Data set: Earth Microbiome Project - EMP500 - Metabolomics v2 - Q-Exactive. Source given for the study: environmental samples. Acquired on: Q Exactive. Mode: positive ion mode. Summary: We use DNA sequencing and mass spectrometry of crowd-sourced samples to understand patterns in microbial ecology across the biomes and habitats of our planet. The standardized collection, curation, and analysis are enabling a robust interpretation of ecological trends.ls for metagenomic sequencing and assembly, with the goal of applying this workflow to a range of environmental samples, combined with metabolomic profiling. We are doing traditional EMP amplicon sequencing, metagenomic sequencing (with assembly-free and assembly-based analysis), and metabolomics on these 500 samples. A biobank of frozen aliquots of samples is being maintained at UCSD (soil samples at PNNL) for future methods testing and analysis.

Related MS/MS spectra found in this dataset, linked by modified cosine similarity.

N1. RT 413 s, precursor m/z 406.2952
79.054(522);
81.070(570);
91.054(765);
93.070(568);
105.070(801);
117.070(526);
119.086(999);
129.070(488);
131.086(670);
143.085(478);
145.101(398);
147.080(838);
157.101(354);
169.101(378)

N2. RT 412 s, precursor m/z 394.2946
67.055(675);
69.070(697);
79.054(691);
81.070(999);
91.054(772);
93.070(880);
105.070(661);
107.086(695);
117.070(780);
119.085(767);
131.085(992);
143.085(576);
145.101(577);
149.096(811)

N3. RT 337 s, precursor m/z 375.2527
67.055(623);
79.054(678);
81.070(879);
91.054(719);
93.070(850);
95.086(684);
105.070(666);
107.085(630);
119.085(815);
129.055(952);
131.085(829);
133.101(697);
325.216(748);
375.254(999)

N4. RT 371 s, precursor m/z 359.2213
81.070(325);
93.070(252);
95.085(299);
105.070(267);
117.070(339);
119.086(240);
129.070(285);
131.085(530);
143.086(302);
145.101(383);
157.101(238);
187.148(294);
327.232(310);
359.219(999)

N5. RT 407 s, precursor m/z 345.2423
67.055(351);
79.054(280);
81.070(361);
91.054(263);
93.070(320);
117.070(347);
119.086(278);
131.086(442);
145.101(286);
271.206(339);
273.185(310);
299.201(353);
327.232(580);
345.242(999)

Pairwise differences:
N2 = N4 +CH9N (35.073)
N1 = N4 +C2H9N (47.074)
N4 = N5 +O -H2 (13.979)
N2 = N3 +H5N (19.042)

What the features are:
N4: [M+H]+ of C22H30O4. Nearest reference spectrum Canrenoic acid, CC12CCC(=O)C=C1C=CC1C2CCC2(C)C1CCC2(O)CCC(=O)O; the fit is partial, so an isomer is as likely.
N2: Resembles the [M+NH4]+ spectrum of 7-hydroxy-1,4a-dimethyl-9-oxo-7-propan-2-yl-2,3,4,4b,5,6,10,10a-octahydrophenanthrene-1-carboxylic acid (CC(C)C1(O)C=C2C(=O)CC3C(C)(C(=O)O)CCCC3(C)C2CC1, m/z 352.2482); the precursor differs by +C3H6. 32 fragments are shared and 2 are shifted. Formula C23H36O4, [M+NH4]+. Treat the relationship as a lead only.
N1: Fragments: 147.080 C10H11O+, 131.086 C10H11+, 119.086 C9H11+, 105.070 C8H9+, 91.054 C7H7+, 81.070 C6H9+. Composition C24H40NO4+; not identified further.
N5: Composition C22H33O3+; not identified further.
N3: Composition C23H35O4+; not identified further.
